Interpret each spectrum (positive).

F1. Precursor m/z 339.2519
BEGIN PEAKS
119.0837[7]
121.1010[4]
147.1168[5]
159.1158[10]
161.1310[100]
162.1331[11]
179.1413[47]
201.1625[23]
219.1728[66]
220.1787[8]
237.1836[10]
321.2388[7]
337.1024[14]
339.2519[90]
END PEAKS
Ion C20H35O4+, likely [M+H]+ of C20H34O4; structure open. (p = 0.91). Eluted at 4.2 min.
Annotated peaks: m/z 339.2519 C20H35O4+ (precursor); m/z 321.2388 C20H33O3+; m/z 237.1836 C15H25O2+; m/z 219.1728 C15H23O+; m/z 179.1413 C12H19O+; m/z 161.1310 C12H17+; m/z 159.1158 C12H15+; m/z 121.1010 C9H13+; m/z 119.0837 C9H11+

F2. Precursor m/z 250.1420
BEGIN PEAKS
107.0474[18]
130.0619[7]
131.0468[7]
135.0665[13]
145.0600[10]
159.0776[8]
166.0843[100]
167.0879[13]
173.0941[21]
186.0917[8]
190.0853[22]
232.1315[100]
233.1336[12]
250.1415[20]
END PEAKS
The ion is C14H20NO3+. Likely class: Phenol ethers. (p = 1.00). Eluted at 4.5 min.
Annotated peaks: m/z 250.1415 C14H20NO3+ (precursor); m/z 232.1315 C14H18NO2+; m/z 190.0853 C11H12NO2+; m/z 173.0941 C12H13O+; m/z 166.0843 C9H12NO2+; m/z 135.0665 C8H9NO+•; m/z 107.0474 C7H7O+

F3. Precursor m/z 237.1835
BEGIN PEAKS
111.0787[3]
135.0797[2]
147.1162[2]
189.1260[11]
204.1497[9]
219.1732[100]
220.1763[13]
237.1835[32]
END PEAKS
The ion is C15H25O2+. Likely class: Prenol lipids. (p = 1.00). Eluted at 4.3 min.
Annotated peaks: m/z 237.1835 C15H25O2+ (precursor); m/z 219.1732 C15H23O+; m/z 189.1260 C13H17O+

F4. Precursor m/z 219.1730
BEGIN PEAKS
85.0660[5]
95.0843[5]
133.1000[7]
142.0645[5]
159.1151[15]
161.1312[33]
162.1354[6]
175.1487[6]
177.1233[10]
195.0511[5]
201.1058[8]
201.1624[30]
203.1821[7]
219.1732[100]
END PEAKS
The ion is C15H23O+. (p = 1.00). Eluted at 4.4 min.
Annotated peaks: m/z 219.1732 C15H23O+ (precursor); m/z 201.1624 C15H21+; m/z 161.1312 C12H17+; m/z 159.1151 C12H15+; m/z 133.1000 C10H13+; m/z 95.0843 C7H11+
Ranked candidates for C15H22O [M+H]+: Nootkatone, C=C(C)C1CCC2=CC(=O)CC(C)C2(C)C1, p=0.07; albaflavenone, CC1=C2C(=O)CC(C)C23CCC(C3)C1(C)C, p=0.04; C=C(C)C1C2C(C)CCC2C2(C)C(=O)CC12, p=0.03; something else, p=0.86

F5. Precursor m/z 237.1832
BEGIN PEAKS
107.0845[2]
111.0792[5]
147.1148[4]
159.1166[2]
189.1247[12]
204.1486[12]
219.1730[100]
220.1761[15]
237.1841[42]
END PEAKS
Ion C15H25O2+, likely [M+H]+ of C15H24O2; structure open. Likely class: Prenol lipids. (p = 0.97). Eluted at 4.4 min.
Annotated peaks: m/z 237.1841 C15H25O2+ (precursor); m/z 219.1730 C15H23O+; m/z 204.1486 C14H20O+•; m/z 147.1148 C11H15+; m/z 111.0792 C7H11O+
Ranked candidates for C15H24O2 [M+H]+: CC1=CC2C(CC1=O)C(C)CC(O)C2C(C)C, p=0.24; Carissone, CC1=C2CC(C(C)(C)O)CCC2(C)CCC1=O, p=0.21; 11-hydroxyeremophil-1(10)-en-2-one, CC1CC(=O)C=C2CCC(C(C)(C)O)CC21C, p=0.04; CC1CC(=O)C2=C1CC(C(C)(C)O)CCC2C, p=0.03; something else, p=0.48

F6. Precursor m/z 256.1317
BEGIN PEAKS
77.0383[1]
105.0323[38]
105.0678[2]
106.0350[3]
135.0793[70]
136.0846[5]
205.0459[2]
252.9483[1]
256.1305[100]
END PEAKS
The ion is C16H18NO2+. Likely class: Benzene and substituted derivatives. (p = 1.00). Eluted at 4.7 min.
Annotated peaks: m/z 256.1305 C16H18NO2+ (precursor); m/z 135.0793 C9H11O+; m/z 105.0323 C7H5O+

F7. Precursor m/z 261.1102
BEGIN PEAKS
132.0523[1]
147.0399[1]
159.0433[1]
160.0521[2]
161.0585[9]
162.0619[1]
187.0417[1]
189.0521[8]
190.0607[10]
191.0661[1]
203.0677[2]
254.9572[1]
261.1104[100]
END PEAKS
Ion C15H17O4+, likely [M+H]+ of C15H16O4; structure open. Likely class: Coumarins and derivatives. (p = 0.99). Eluted at 4.6 min.
Annotated peaks: m/z 261.1104 C15H17O4+ (precursor); m/z 203.0677 C12H11O3+; m/z 190.0607 C11H10O3+•; m/z 189.0521 C11H9O3+; m/z 161.0585 C10H9O2+; m/z 159.0433 C10H7O2+
Ranked candidates for C15H16O4 [M+H]+: COc1cc2oc(=O)ccc2cc1CC1OC1(C)C, p=0.06; COc1cc2oc(=O)ccc2cc1CC(=O)C(C)C, p=0.04; something else, p=0.90

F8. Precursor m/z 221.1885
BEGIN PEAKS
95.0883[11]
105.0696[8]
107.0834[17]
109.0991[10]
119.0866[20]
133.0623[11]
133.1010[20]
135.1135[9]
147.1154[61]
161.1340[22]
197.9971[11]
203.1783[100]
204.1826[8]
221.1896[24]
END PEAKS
The ion is C15H25O+. (p = 1.00). Eluted at 4.3 min.
Annotated peaks: m/z 221.1896 C15H25O+ (precursor); m/z 203.1783 C15H23+; m/z 147.1154 C11H15+; m/z 133.1010 C10H13+; m/z 105.0696 C8H9+

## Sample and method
Source: Citrus sinensis
MS platform: maXis 4G
Preparation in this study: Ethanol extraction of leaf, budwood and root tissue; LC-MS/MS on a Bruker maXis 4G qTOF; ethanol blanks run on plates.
Extract: ethanol
Disease rating: 3
Genotype: rootstock Sour Orange
Health: Sick
Strain: Parson Brown scion
Material: Budwood
Setting: orchard grove
Study: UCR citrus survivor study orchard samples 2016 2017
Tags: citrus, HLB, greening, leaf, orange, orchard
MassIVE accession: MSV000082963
